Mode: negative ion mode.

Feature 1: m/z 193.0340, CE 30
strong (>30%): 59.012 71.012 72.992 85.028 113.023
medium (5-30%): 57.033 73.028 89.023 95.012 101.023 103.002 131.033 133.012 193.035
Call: The ion is C6H9O7-. Elutes at 9.7 min.
Peak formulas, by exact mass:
  57.033 C3H5O-
  59.012 C2H3O2-
  71.012 C3H3O2-
  72.992 C2HO3-
  73.028 C3H5O2-
  85.028 C4H5O2-
  89.023 C3H5O3-
  95.012 C5H3O2- (CH6O5 lost)
  101.023 C4H5O3- (C2H4O4 lost)
  103.002 C3H3O4- (C3H6O3 lost)
  113.023 C5H5O3- (CH4O4 lost)
  131.033 C5H7O4- (CH2O3 lost)
  133.012 C4H5O5- (C2H4O2 lost)
  193.035 C6H9O7- precursor

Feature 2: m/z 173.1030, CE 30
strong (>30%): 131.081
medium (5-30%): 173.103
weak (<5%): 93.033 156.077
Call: [M-H]- of C6H14N4O2: Arginine, NC(N)=NCCCC(N)C(=O)O. Class: Carboxylic acids and derivatives. Elutes at 9.8 min.
Peak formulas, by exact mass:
  131.081 C5H11N2O2- (CH2N2 lost)
  173.103 C6H13N4O2- precursor
Candidates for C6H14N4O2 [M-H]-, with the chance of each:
  Arginine, NC(N)=NCCCC(N)C(=O)O, p=0.92
  other, p=0.08

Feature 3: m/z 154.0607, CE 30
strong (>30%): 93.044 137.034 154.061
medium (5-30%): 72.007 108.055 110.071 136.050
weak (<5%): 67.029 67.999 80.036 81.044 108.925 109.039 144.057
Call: histidine, C6H9N3O2, [M-H]-, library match (level 2). SMILES NC(Cc1cnc[nH]1)C(=O)O. Elutes at 9.8 min.
Peak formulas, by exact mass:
  67.029 C3H3N2- (C3H5NO2 lost)
  72.007 C2H2NO2- (C4H6N2 lost)
  81.044 C4H5N2- (*Cc1cnc[nH]1)
  93.044 C5H5N2- (CH3NO2 lost)
  108.055 C5H6N3- (CH2O2 lost)
  109.039 C5H5N2O- (CH3NO lost)
  110.071 C5H8N3- (CO2 lost)
  136.050 C6H6N3O- (H2O lost)
  137.034 C6H5N2O2- (NH3 lost)
  154.061 C6H8N3O2- precursor

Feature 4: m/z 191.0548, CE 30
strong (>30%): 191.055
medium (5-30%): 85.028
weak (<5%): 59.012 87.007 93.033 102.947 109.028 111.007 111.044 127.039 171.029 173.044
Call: Level 2: Quinic acid | C7H12O6 | [M-H]- | O=C(O)C1(O)CC(O)C(O)C(O)C1. Belongs to Organic oxygen compounds / Organooxygen compounds. Elutes at 9.9 min.
Peak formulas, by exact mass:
  59.012 C2H3O2- acetate or sugar cross-ring ion
  85.028 C4H5O2-
  87.007 C3H3O3-
  93.033 C6H5O- (CH6O5 lost)
  109.028 C6H5O2- (CH6O4 lost)
  111.044 C6H7O2- (CH4O4 lost)
  127.039 C6H7O3- (CH2O2 + H2O lost)
  173.044 C7H9O5- (H2O lost)
  191.055 C7H11O6- precursor

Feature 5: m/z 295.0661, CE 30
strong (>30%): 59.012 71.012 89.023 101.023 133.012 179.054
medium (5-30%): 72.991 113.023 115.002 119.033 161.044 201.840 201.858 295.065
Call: The ion is C10H15O10-. Elutes at 9.8 min.
Peak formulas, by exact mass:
  59.012 C2H3O2-
  71.012 C3H3O2-
  72.991 C2HO3-
  89.023 C3H5O3-
  101.023 C4H5O3-
  113.023 C5H5O3-
  115.002 C4H3O4-
  119.033 C4H7O4-
  133.012 C4H5O5-
  161.044 C6H9O5-
  179.054 C6H11O6-
  295.065 C10H15O10- precursor

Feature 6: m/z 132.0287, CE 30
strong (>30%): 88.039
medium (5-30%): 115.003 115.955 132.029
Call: Ion C4H6NO4-, likely [M-H]- of C4H7NO4; structure open. Elutes at 9.8 min.
Peak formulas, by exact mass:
  88.039 C3H6NO2- (CO2 lost)
  115.003 C4H3O4- (NH3 lost)
  132.029 C4H6NO4- precursor
Candidates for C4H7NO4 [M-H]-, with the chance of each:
  Aspartic acid, NC(CC(=O)O)C(=O)O, p=0.47
  Iminodiacetic acid, O=C(O)CNCC(=O)O, p=0.06
  other, p=0.47

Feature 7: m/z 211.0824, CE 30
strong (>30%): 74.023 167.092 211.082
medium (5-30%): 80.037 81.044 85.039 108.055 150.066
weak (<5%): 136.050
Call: The ion is C8H11N4O3-. Class: Carboxylic acids and derivatives. Elutes at 9.7 min.
Peak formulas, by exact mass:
  74.023 C2H4NO2-
  81.044 C4H5N2-
  85.039 C3H5N2O-
  108.055 C5H6N3-
  150.066 C7H8N3O- (CH3NO2 lost)
  167.092 C7H11N4O- (CO2 lost)
  211.082 C8H11N4O3- precursor

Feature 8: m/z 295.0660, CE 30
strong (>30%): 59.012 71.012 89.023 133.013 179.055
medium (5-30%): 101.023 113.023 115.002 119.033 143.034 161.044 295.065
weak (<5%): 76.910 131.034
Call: The ion is C10H15O10-. Elutes at 9.6 min.
Peak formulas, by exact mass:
  59.012 C2H3O2-
  71.012 C3H3O2-
  89.023 C3H5O3-
  101.023 C4H5O3-
  113.023 C5H5O3-
  115.002 C4H3O4-
  119.033 C4H7O4-
  131.034 C5H7O4-
  133.013 C4H5O5-
  143.034 C6H7O4-
  161.044 C6H9O5-
  179.055 C6H11O6-
  295.065 C10H15O10- precursor

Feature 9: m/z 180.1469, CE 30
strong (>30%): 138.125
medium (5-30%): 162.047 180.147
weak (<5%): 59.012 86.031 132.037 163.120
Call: No annotation. Elutes at 9.7 min.

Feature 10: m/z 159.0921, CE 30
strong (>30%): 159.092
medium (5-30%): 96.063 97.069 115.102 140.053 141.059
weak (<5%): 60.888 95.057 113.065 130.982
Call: Not annotated. Elutes at 9.8 min.

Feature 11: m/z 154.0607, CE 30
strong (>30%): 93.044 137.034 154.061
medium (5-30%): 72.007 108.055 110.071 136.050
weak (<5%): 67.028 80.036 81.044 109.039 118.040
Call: Putatively histidine (C6H9N3O2, [M-H]-): NC(Cc1cnc[nH]1)C(=O)O. Elutes at 9.7 min.
Peak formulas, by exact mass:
  67.028 C3H3N2- (C3H5NO2 lost)
  72.007 C2H2NO2- (C4H6N2 lost)
  81.044 C4H5N2- (*Cc1cnc[nH]1)
  93.044 C5H5N2- (CH3NO2 lost)
  108.055 C5H6N3- (CH2O2 lost)
  109.039 C5H5N2O- (CH3NO lost)
  110.071 C5H8N3- (CO2 lost)
  118.040 C6H4N3- (2 H2O lost)
  136.050 C6H6N3O- (H2O lost)
  137.034 C6H5N2O2- (NH3 lost)
  154.061 C6H8N3O2- precursor

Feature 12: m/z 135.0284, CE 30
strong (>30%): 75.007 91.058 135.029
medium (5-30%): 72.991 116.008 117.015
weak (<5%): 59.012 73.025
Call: Level 2: Threonic acid | C4H8O5 | [M-H]- | O=C(O)C(O)C(O)CO. Class: Organic oxygen compounds / Organooxygen compounds. Elutes at 9.8 min.
Peak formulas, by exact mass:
  59.012 C2H3O2- acetate or sugar cross-ring ion
  72.991 C2HO3- (C2H6O2 lost)
  75.007 C2H3O3- (C2H4O2 lost)
  135.029 C4H7O5- precursor

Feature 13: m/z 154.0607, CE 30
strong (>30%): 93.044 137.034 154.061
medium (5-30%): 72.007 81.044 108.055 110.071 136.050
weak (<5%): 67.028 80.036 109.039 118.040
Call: [M-H]-, C6H9N3O2, NC(Cc1cnc[nH]1)C(=O)O, histidine [level 2]. Compound class: Organic acids and derivatives > Carboxylic acids and derivatives. Elutes at 9.6 min.
Peak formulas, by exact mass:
  67.028 C3H3N2- (C3H5NO2 lost)
  72.007 C2H2NO2- (C4H6N2 lost)
  81.044 C4H5N2- (*Cc1cnc[nH]1)
  93.044 C5H5N2- (CH3NO2 lost)
  108.055 C5H6N3- (CH2O2 lost)
  109.039 C5H5N2O- (CH3NO lost)
  110.071 C5H8N3- (CO2 lost)
  118.040 C6H4N3- (2 H2O lost)
  136.050 C6H6N3O- (H2O lost)
  137.034 C6H5N2O2- (NH3 lost)
  154.061 C6H8N3O2- precursor

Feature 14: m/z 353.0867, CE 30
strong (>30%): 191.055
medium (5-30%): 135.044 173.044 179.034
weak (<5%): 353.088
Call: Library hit: Chlorogenic Acid; C16H18O9; [M-H]-; O=C(C=Cc1ccc(O)c(O)c1)OC1CC(O)(C(=O)O)CC(O)C1O. Could also be Cryptochlorogenic acid (O=C(C=Cc1ccc(O)c(O)c1)OC1C(O)CC(O)(C(=O)O)CC1O). Elutes at 9.7 min.
Peak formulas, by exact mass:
  135.044 C8H7O2-
  173.044 C7H9O5-
  179.034 C9H7O4-
  191.055 C7H11O6-

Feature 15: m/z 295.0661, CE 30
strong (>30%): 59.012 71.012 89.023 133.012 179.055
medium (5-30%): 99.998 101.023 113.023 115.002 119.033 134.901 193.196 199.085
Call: The ion is C10H15O10-. Elutes at 9.9 min.
Peak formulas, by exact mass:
  59.012 C2H3O2-
  71.012 C3H3O2-
  89.023 C3H5O3-
  101.023 C4H5O3-
  113.023 C5H5O3-
  115.002 C4H3O4-
  119.033 C4H7O4-
  133.012 C4H5O5-
  179.055 C6H11O6-

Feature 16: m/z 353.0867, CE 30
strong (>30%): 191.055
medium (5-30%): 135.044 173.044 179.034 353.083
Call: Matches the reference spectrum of Chlorogenic Acid. Formula C16H18O9, ion [M-H]-, structure O=C(C=Cc1ccc(O)c(O)c1)OC1CC(O)(C(=O)O)CC(O)C1O. Elutes at 9.8 min.
Peak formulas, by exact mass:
  135.044 C8H7O2- (*C=Cc1ccc(O)c(O)c1)
  173.044 C7H9O5- (*C1CC(O)(C(=O)O)CC(O)C1O)
  179.034 C9H7O4- caffeate
  191.055 C7H11O6- quinate
  353.083 C16H17O9- precursor

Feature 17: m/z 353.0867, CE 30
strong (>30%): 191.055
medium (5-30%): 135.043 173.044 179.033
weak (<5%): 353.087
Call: C16H18O9, seen as [M-H]-. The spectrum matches Chlorogenic Acid, O=C(C=Cc1ccc(O)c(O)c1)OC1CC(O)(C(=O)O)CC(O)C1O (MSI level 2). Ambiguous: Cryptochlorogenic acid (O=C(C=Cc1ccc(O)c(O)c1)OC1C(O)CC(O)(C(=O)O)CC1O) fits too. Class: Organooxygen compounds. Elutes at 9.6 min.
Peak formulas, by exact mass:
  135.043 C8H7O2-
  173.044 C7H9O5-
  179.033 C9H7O4-
  191.055 C7H11O6-
  353.087 C16H17O9- precursor

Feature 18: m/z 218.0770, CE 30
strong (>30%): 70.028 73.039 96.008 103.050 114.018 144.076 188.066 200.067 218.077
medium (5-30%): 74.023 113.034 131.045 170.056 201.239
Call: The ion is C7H12N3O5-. Class: Carboxylic acids and derivatives. Elutes at 9.7 min.
Peak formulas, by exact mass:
  70.028 C3H4NO-
  73.039 C2H5N2O-
  74.023 C2H4NO2-
  96.008 C4H2NO2-
  103.050 C3H7N2O2-
  113.034 C4H5N2O2-
  114.018 C4H4NO3-
  131.045 C4H7N2O3- (C3H5NO2 lost)
  144.076 C5H10N3O2- (C2H2O3 lost)
  170.056 C6H8N3O3- (CH4O2 lost)
  188.066 C6H10N3O4- (CH2O lost)
  200.067 C7H10N3O4- (H2O lost)
  218.077 C7H12N3O5- precursor

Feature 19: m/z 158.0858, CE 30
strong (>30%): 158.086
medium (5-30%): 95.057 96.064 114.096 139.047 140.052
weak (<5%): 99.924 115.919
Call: Unknown. Elutes at 9.7 min.

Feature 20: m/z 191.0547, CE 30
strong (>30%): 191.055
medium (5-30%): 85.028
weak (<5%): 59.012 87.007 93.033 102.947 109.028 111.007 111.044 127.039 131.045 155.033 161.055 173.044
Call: Neutral formula C7H12O6 ([M-H]-); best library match Quinic acid, SMILES O=C(O)C1(O)CC(O)C(O)C(O)C1. (Organooxygen compounds) Possibly an in-source product of scan 14. Elutes at 9.6 min.
Peak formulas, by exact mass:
  59.012 C2H3O2- acetate or sugar cross-ring ion
  85.028 C4H5O2-
  87.007 C3H3O3-
  93.033 C6H5O- (CH6O5 lost)
  109.028 C6H5O2- (CH6O4 lost)
  111.044 C6H7O2- (CH4O4 lost)
  127.039 C6H7O3- (CH2O2 + H2O lost)
  173.044 C7H9O5- (H2O lost)
  191.055 C7H11O6- precursor

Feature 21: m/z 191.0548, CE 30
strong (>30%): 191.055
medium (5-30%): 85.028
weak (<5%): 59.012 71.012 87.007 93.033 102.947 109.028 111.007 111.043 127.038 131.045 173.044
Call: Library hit: Quinic acid; C7H12O6; [M-H]-; O=C(O)C1(O)CC(O)C(O)C(O)C1. (Organooxygen compounds). Elutes at 9.7 min.
Peak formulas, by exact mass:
  59.012 C2H3O2- acetate or sugar cross-ring ion
  71.012 C3H3O2-
  85.028 C4H5O2-
  87.007 C3H3O3-
  93.033 C6H5O- (CH6O5 lost)
  109.028 C6H5O2- (CH6O4 lost)
  111.043 C6H7O2- (CH4O4 lost)
  127.038 C6H7O3- (CH2O2 + H2O lost)
  173.044 C7H9O5- (H2O lost)
  191.055 C7H11O6- precursor

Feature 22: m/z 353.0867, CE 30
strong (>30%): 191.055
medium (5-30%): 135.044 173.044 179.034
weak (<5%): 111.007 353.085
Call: [M-H]-, C16H18O9, O=C(C=Cc1ccc(O)c(O)c1)OC1CC(O)(C(=O)O)CC(O)C1O, Chlorogenic Acid [level 2]. Elutes at 9.8 min.
Peak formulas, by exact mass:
  135.044 C8H7O2- (*C=Cc1ccc(O)c(O)c1)
  173.044 C7H9O5- (*C1CC(O)(C(=O)O)CC(O)C1O)
  179.034 C9H7O4- caffeate
  191.055 C7H11O6- quinate
  353.085 C16H17O9- precursor

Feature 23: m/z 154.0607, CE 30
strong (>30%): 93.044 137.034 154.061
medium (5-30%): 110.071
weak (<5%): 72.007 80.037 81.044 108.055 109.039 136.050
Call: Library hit: histidine; C6H9N3O2; [M-H]-; NC(Cc1cnc[nH]1)C(=O)O. Elutes at 9.8 min.
Peak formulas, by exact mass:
  72.007 C2H2NO2- (C4H6N2 lost)
  81.044 C4H5N2- (*Cc1cnc[nH]1)
  93.044 C5H5N2- (CH3NO2 lost)
  108.055 C5H6N3- (CH2O2 lost)
  109.039 C5H5N2O- (CH3NO lost)
  110.071 C5H8N3- (CO2 lost)
  136.050 C6H6N3O- (H2O lost)
  137.034 C6H5N2O2- (NH3 lost)
  154.061 C6H8N3O2- precursor

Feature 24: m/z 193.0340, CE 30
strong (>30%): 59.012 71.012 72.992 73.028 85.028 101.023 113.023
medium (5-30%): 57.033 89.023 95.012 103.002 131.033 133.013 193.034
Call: The ion is C6H9O7-. Class: Organooxygen compounds. Elutes at 9.6 min.
Peak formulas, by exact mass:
  57.033 C3H5O-
  59.012 C2H3O2-
  71.012 C3H3O2-
  72.992 C2HO3-
  73.028 C3H5O2-
  85.028 C4H5O2-
  89.023 C3H5O3-
  95.012 C5H3O2- (CH6O5 lost)
  101.023 C4H5O3- (C2H4O4 lost)
  103.002 C3H3O4- (C3H6O3 lost)
  113.023 C5H5O3- (CH4O4 lost)
  131.033 C5H7O4- (CH2O3 lost)
  133.013 C4H5O5- (C2H4O2 lost)
  193.034 C6H9O7- precursor

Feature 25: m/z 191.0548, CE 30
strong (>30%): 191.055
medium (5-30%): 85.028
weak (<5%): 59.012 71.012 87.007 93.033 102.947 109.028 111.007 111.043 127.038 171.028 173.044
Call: Level 2: Quinic acid | C7H12O6 | [M-H]- | O=C(O)C1(O)CC(O)C(O)C(O)C1. (Organic oxygen compounds > Organooxygen compounds) May be an in-source fragment of scan 22. Elutes at 9.7 min.
Peak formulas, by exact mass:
  59.012 C2H3O2- acetate or sugar cross-ring ion
  71.012 C3H3O2-
  85.028 C4H5O2-
  87.007 C3H3O3-
  93.033 C6H5O- (CH6O5 lost)
  109.028 C6H5O2- (CH6O4 lost)
  111.043 C6H7O2- (CH4O4 lost)
  127.038 C6H7O3- (CH2O2 + H2O lost)
  173.044 C7H9O5- (H2O lost)
  191.055 C7H11O6- precursor

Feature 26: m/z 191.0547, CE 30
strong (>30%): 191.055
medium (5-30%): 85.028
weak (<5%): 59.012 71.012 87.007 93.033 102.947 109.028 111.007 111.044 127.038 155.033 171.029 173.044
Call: C7H12O6, seen as [M-H]-. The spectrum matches Quinic acid, C(=O)(O)C1(O)CC(O)C(O)C(O)C1 (MSI level 2). Class: Organic oxygen compounds / Organooxygen compounds. Co-elutes with scan 22, which gives this ion as a fragment: possibly formed in the source. Elutes at 9.8 min.
Peak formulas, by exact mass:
  59.012 C2H3O2- acetate or sugar cross-ring ion
  71.012 C3H3O2-
  85.028 C4H5O2-
  87.007 C3H3O3-
  93.033 C6H5O- (CH6O5 lost)
  109.028 C6H5O2- (CH6O4 lost)
  111.044 C6H7O2- (CH4O4 lost)
  127.038 C6H7O3- (CH2O2 + H2O lost)
  173.044 C7H9O5- (H2O lost)
  191.055 C7H11O6- precursor

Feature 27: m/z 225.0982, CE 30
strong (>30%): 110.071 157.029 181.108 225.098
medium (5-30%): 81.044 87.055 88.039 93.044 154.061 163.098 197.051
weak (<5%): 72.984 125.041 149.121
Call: Ion C9H13N4O3-, likely [M-H]- of C9H14N4O3; structure open. Class: Carboxylic acids and derivatives. Elutes at 9.7 min.
Peak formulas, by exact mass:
  81.044 C4H5N2-
  87.055 C3H7N2O-
  88.039 C3H6NO2-
  93.044 C5H5N2-
  110.071 C5H8N3-
  154.061 C6H8N3O2- (C3H5NO lost)
  163.098 C8H11N4- (CH2O3 lost)
  181.108 C8H13N4O- (CO2 lost)
  225.098 C9H13N4O3- precursor
Candidates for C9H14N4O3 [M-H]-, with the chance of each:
  Alanylhistidine, CC(N)C(=O)NC(Cc1cnc[nH]1)C(=O)O, p=0.42
  Carnosine, NCCC(=O)NC(Cc1cnc[nH]1)C(=O)O, p=0.34
  other, p=0.24

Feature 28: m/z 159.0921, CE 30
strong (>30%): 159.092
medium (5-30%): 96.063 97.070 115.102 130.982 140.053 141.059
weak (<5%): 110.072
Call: Unassigned. Elutes at 9.9 min.

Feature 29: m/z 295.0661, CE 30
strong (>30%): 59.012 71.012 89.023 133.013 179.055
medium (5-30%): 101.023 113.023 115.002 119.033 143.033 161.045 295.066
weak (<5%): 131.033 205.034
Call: The ion is C10H15O10-. Elutes at 9.7 min.
Peak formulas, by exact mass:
  59.012 C2H3O2-
  71.012 C3H3O2-
  89.023 C3H5O3-
  101.023 C4H5O3-
  113.023 C5H5O3-
  115.002 C4H3O4-
  119.033 C4H7O4-
  131.033 C5H7O4-
  133.013 C4H5O5-
  143.033 C6H7O4-
  161.045 C6H9O5-
  179.055 C6H11O6-
  205.034 C7H9O7- (C3H6O3 lost)
  295.066 C10H15O10- precursor

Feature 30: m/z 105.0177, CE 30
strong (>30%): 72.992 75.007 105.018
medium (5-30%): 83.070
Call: The ion is C3H5O4-. Elutes at 9.7 min.
Peak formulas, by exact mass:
  72.992 C2HO3- (CH4O lost)
  75.007 C2H3O3- (CH2O lost)
  105.018 C3H5O4- precursor

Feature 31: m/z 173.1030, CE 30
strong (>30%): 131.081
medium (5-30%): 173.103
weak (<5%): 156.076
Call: [M-H]- of C6H14N4O2: Arginine, NC(N)=NCCCC(N)C(=O)O. Class: Carboxylic acids and derivatives. Elutes at 9.7 min.
Peak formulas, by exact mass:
  131.081 C5H11N2O2- (CH2N2 lost)
  173.103 C6H13N4O2- precursor
Candidates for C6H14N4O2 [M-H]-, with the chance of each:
  Arginine, NC(N)=NCCCC(N)C(=O)O, p=0.92
  other, p=0.08

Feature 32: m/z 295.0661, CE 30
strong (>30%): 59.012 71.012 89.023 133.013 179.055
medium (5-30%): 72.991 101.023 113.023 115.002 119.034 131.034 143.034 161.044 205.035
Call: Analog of Difructose anhydride III (OCC1OC2(COC3(CO)OC(CO)C(O)C3O2)C(O)C1O); mass difference -28.0313, -C2H4. That gives C10H16O10 ([M-H]-). The formula is firmer than the structure. Elutes at 9.8 min.
Peak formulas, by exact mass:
  59.012 C2H3O2-
  71.012 C3H3O2-
  72.991 C2HO3-
  89.023 C3H5O3-
  101.023 C4H5O3-
  113.023 C5H5O3-
  115.002 C4H3O4-
  133.013 C4H5O5-
  143.034 C6H7O4-
  161.044 C6H9O5-
  205.035 C7H9O7- (C3H6O3 lost)

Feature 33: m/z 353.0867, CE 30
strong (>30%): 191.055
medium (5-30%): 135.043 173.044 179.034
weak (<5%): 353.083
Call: C16H18O9, seen as [M-H]-. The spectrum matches Chlorogenic Acid, O=C(C=Cc1ccc(O)c(O)c1)OC1CC(O)(C(=O)O)CC(O)C1O (MSI level 2). Isomers are not excluded. Compound class: Organooxygen compounds. Elutes at 9.7 min.
Peak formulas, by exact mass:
  135.043 C8H7O2- (*C=Cc1ccc(O)c(O)c1)
  173.044 C7H9O5- (*C1CC(O)(C(=O)O)CC(O)C1O)
  179.034 C9H7O4- caffeate
  191.055 C7H11O6- quinate
  353.083 C16H17O9- precursor

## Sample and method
Mass spectrometer: Thermo Q Exactive Plus Orbitrap
Method: HILIC, negative mode
Run type: pooled QC
Sample metadata: material: Jejunum
Project: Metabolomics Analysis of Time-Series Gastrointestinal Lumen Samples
